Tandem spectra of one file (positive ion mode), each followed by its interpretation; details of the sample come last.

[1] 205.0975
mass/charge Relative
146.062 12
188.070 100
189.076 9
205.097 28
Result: The ion is C11H13N2O2+. Class: Indoles and derivatives. (p = 1.00). Retention 1.1 min.
Annotated peaks: 146.062 C9H8NO+ | 188.070 C11H10NO2+ | 205.097 C11H13N2O2+ precursor

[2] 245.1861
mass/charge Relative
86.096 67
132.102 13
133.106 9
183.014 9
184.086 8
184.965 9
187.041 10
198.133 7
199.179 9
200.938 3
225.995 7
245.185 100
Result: Likely formula C12H24N2O3 ([M+H]+, ion C12H25N2O3+). Class: Carboxylic acids and derivatives. (p = 0.94). Retention 2.2 min.
Structure candidates for C12H24N2O3 [M+H]+, most likely first: Leucylleucine, CC(C)CC(N)C(=O)NC(CC(C)C)C(=O)O, p=0.29 | H-Leu-Ile-OH, CCC(C)C(NC(=O)C(N)CC(C)C)C(=O)O, p=0.08 | H-Ile-Leu-OH, CCC(C)C(N)C(=O)NC(CC(C)C)C(=O)O, p=0.05 | 2-(2-aminohexanoylamino)-4-methylpentanoic acid, CCCCC(N)C(=O)NC(CC(C)C)C(=O)O, p=0.04 | none of these, p=0.54
Annotated peaks: 86.096 C5H12N+ | 132.102 C6H14NO2+ | 199.179 C11H23N2O+ | 245.185 C12H25N2O3+ precursor

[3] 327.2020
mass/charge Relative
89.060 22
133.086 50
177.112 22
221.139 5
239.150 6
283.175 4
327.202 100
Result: The ion is C14H31O8+. (p = 1.00). Retention 2.3 min.
Annotated peaks: 89.060 C4H9O2+ | 133.086 C6H13O3+ | 177.112 C8H17O4+ | 221.139 C10H21O5+ | 239.150 C10H23O6+ | 283.175 C12H27O7+ | 327.202 C14H31O8+ precursor

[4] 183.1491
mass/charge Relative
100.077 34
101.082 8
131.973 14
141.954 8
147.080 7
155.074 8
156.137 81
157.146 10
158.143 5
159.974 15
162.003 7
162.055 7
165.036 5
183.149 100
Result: Likely formula C10H18N2O ([M+H]+, ion C10H19N2O+). (p = 0.93). Retention 3.2 min.
Annotated peaks: 100.077 C5H10NO+ | 156.137 C9H18NO+ | 183.149 C10H19N2O+ precursor

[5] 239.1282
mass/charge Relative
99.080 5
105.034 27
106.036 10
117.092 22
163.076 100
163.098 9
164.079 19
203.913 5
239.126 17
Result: Likely formula C13H18O4 ([M+H]+, ion C13H19O4+). (p = 0.97). Retention 4.1 min.
Structure candidates for C13H18O4 [M+H]+, most likely first: 1-(2-hydroxypropoxy)propan-2-yl benzoate, CC(O)COCC(C)OC(=O)c1ccccc1, p=0.30 | 3-(3-hydroxypropoxy)propyl benzoate, O=C(OCCCOCCCO)c1ccccc1, p=0.12 | 2-(2-hydroxypropoxy)propyl benzoate, CC(O)COC(C)COC(=O)c1ccccc1, p=0.06 | 1-(1-hydroxypropan-2-yloxy)propan-2-yl benzoate, CC(CO)OCC(C)OC(=O)c1ccccc1, p=0.06 | 2-(1-hydroxypropan-2-yloxy)propyl benzoate, CC(CO)OC(C)COC(=O)c1ccccc1, p=0.03 | none of these, p=0.43
Annotated peaks: 99.080 C6H11O+ | 105.034 C7H5O+ | 117.092 C6H13O2+ | 163.076 C10H11O2+ | 163.098 C7H15O4+ | 239.126 C13H19O4+ precursor

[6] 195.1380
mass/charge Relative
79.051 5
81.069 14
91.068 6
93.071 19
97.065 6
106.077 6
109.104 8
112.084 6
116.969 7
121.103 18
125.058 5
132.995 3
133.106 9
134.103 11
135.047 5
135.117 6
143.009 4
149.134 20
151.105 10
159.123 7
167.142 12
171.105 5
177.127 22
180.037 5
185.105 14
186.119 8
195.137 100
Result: The ion is C12H19O2+. (p = 1.00). Retention 4.2 min.
Annotated peaks: 81.069 C6H9+ | 93.071 C7H9+ | 97.065 C6H9O+ | 121.103 C9H13+ | 125.058 C7H9O2+ | 135.117 C10H15+ | 149.134 C11H17+ | 167.142 C11H19O+ | 177.127 C12H17O+ | 195.137 C12H19O2+ precursor

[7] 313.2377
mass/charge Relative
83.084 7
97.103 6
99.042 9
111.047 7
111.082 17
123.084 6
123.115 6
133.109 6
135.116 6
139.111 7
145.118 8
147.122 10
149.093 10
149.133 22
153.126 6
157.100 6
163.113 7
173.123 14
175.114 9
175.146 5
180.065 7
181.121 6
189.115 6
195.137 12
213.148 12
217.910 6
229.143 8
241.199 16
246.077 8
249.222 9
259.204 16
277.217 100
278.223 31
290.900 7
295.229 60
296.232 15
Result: The ion is C18H33O4+. (p = 0.98). Retention 4.2 min.
Annotated peaks: 83.084 C6H11+ | 111.082 C7H11O+ | 135.116 C10H15+ | 139.111 C9H15O+ | 149.133 C11H17+ | 153.126 C10H17O+ | 157.100 C12H13+ | 163.113 C11H15O+ | 181.121 C11H17O2+ | 195.137 C12H19O2+ | 213.148 C12H21O3+ | 229.143 C12H21O4+ | 249.222 C17H29O+ | 259.204 C18H27O+ | 277.217 C18H29O2+ | 295.229 C18H31O3+

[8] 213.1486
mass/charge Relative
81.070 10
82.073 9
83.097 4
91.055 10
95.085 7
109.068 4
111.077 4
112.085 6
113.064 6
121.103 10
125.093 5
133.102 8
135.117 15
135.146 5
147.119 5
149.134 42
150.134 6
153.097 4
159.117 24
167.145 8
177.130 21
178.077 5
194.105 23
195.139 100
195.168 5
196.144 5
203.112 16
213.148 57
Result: The ion is C12H21O3+. (p = 1.00). Retention 4.2 min.
Annotated peaks: 81.070 C6H9+ | 91.055 C7H7+ | 95.085 C7H11+ | 121.103 C9H13+ | 133.102 C10H13+ | 135.117 C10H15+ | 147.119 C11H15+ | 149.134 C11H17+ | 159.117 C12H15+ | 167.145 C11H19O+ | 195.139 C12H19O2+ | 213.148 C12H21O3+ precursor

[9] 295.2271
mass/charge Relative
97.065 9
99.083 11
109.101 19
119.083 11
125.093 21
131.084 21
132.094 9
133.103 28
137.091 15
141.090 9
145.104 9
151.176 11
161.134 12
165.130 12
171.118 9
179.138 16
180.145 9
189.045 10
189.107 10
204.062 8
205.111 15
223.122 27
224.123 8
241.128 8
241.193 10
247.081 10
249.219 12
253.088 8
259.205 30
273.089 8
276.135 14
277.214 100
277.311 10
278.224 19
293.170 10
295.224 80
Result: The ion is C18H31O3+. (p = 0.99). Retention 4.2 min.
Structure candidates for C18H30O3 [M+H]+, most likely first: 8-(5-hexylfuran-2-yl)octanoic acid, CCCCCCc1ccc(CCCCCCCC(=O)O)o1, p=0.11 | 12,13-epoxyoctadeca-9,11-dienoic acid, CCCCCC1OC1=CC=CCCCCCCCC(=O)O, p=0.05 | none of these, p=0.84
Annotated peaks: 97.065 C6H9O+ | 109.101 C8H13+ | 131.084 C10H11+ | 133.103 C10H13+ | 141.090 C8H13O2+ | 161.134 C12H17+ | 241.193 C18H25+ | 249.219 C17H29O+ | 259.205 C18H27O+ | 277.214 C18H29O2+ | 295.224 C18H31O3+ precursor

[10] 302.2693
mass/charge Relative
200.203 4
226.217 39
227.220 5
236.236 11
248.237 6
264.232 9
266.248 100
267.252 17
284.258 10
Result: Likely formula C17H35NO3 ([M+H]+, ion C17H36NO3+). (p = 0.94). Retention 4.6 min.
Structure candidates for C17H35NO3 [M+H]+, most likely first: 2-(hydroxymethyl)-6-undecylpiperidine-3,4-diol, CCCCCCCCCCCC1CC(O)C(O)C(CO)N1, p=0.07 | 2-dodecyl-5-(hydroxymethyl)pyrrolidine-3,4-diol, CCCCCCCCCCCCC1NC(CO)C(O)C1O, p=0.06 | none of these, p=0.87
Annotated peaks: 200.203 C12H26NO+ | 226.217 C14H28NO+ | 236.236 C16H30N+ | 248.237 C17H30N+ | 266.248 C17H32NO+ | 284.258 C17H34NO2+

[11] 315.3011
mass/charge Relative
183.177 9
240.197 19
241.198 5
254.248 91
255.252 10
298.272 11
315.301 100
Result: Likely formula C18H38N2O2 ([M+H]+, ion C18H39N2O2+). (p = 0.94). Retention 5.1 min.
Annotated peaks: 254.248 C16H32NO+ | 298.272 C18H36NO2+ | 315.301 C18H39N2O2+ precursor

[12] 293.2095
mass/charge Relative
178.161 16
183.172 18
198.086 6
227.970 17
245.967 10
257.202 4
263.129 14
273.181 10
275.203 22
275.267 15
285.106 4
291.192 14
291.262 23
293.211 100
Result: Not annotated. Retention 5.8 min.

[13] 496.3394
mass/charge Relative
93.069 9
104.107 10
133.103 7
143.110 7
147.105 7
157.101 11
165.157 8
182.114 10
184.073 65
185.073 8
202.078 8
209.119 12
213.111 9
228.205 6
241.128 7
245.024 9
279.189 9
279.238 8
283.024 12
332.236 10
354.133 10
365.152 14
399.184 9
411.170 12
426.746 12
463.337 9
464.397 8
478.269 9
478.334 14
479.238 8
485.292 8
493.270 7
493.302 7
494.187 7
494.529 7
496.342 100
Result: Lipid: LPC 16:0 (C24H50NO7P, [M+H]+). Branching and the place of the chain on the backbone are not determined. Retention 5.9 min.
Annotated peaks: 93.069 C7H9+ | 104.107 C5H14NO+ | 133.103 C10H13+ | 157.101 C12H13+ | 184.073 C5H15NO4P+ | 209.119 C12H17O3+ | 213.111 C11H17O4+ | 332.236 C17H35NO3P+ | 478.334 C24H49NO6P+ | 496.342 C24H51NO7P+ precursor

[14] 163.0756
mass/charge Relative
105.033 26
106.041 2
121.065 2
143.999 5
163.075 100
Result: The ion is C10H11O2+. May be an in-source fragment. (p = 1.00). Retention 6.1 min.
Annotated peaks: 105.033 C7H5O+ | 121.065 C8H9O+ | 163.075 C10H11O2+ precursor

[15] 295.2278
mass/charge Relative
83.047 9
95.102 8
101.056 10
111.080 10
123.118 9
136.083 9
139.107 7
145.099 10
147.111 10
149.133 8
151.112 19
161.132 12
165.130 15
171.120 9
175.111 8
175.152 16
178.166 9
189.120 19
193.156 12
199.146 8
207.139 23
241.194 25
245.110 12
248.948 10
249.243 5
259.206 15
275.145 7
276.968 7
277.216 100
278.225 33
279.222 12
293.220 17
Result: The ion is C18H31O3+. (p = 0.99). Retention 6.2 min.
Structure candidates for C18H30O3 [M+H]+, most likely first: 8-(5-hexylfuran-2-yl)octanoic acid, CCCCCCc1ccc(CCCCCCCC(=O)O)o1, p=0.21 | OPC-8, CCC=CCC1C(=O)CCC1CCCCCCCC(=O)O, p=0.07 | none of these, p=0.72
Annotated peaks: 83.047 C5H7O+ | 111.080 C7H11O+ | 123.118 C9H15+ | 149.133 C11H17+ | 151.112 C10H15O+ | 161.132 C12H17+ | 207.139 C13H19O2+ | 241.194 C18H25+ | 259.206 C18H27O+ | 277.216 C18H29O2+

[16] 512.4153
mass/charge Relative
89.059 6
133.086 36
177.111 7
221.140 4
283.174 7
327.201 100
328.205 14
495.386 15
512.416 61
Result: Likely formula C26H54O8 ([M+NH4]+, ion C26H58NO8+). Class: Organooxygen compounds. (p = 0.94). Retention 6.5 min.
Structure candidates for C26H54O8 [M+NH4]+, most likely first: Dodecylheptaglycol, CCCCCCCCCCCCOCCOCCOCCOCCOCCOCCOCCO, p=0.18 | CCCCCCCCCCC(C)OCCOCCOCCOCCOCCOCCOCCO (in silico), p=0.07 | CCCCCCCC(CCCC)OCCOCCOCCOCCOCCOCCOCCO, p=0.06 | none of these, p=0.69
Annotated peaks: 89.059 C4H9O2+ | 133.086 C6H13O3+ | 177.111 C8H17O4+ | 221.140 C10H21O5+ | 283.174 C12H27O7+ | 327.201 C14H31O8+ | 495.386 C26H55O8+ | 512.416 C26H58NO8+ precursor

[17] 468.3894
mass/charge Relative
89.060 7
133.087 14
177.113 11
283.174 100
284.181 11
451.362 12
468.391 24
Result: Likely formula C24H50O7 ([M+NH4]+, ion C24H54NO7+). Class: Organooxygen compounds. (p = 0.97). Retention 6.6 min.
Structure candidates for C24H50O7 [M+NH4]+, most likely first: Hexaethylene glycol monododecyl ether, CCCCCCCCCCCCOCCOCCOCCOCCOCCOCCO, p=0.45 | CCCCCCCCCCC(C)OCCOCCOCCOCCOCCOCCO (in silico), p=0.04 | CCCCCCCC(CCCC)OCCOCCOCCOCCOCCOCCO, p=0.03 | none of these, p=0.48
Annotated peaks: 283.174 C12H27O7+ | 451.362 C24H51O7+ | 468.391 C24H54NO7+ precursor

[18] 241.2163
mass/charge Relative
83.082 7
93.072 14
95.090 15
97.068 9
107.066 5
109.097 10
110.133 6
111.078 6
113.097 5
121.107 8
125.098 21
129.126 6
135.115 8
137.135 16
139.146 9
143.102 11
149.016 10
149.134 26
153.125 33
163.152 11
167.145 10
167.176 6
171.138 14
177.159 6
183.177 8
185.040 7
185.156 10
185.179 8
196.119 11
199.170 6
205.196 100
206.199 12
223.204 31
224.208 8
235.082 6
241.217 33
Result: The ion is C15H29O2+. (p = 0.98). Retention 6.9 min.
Annotated peaks: 113.097 C7H13O+ | 125.098 C8H13O+ | 129.126 C8H17O+ | 167.145 C11H19O+ | 171.138 C10H19O2+ | 199.170 C12H23O2+ | 205.196 C15H25+ | 223.204 C15H27O+ | 241.217 C15H29O2+ precursor

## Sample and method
Organism: Homo sapiens
Instrument: maXis
Sample: extract: ethanol-water 1:1; method: C18 reverse phase, ESI positive, maXis; material: facial skin swab; clinical group: healthy
Data set: Shiseido skin samples
Keywords: skin, beauty products
MassIVE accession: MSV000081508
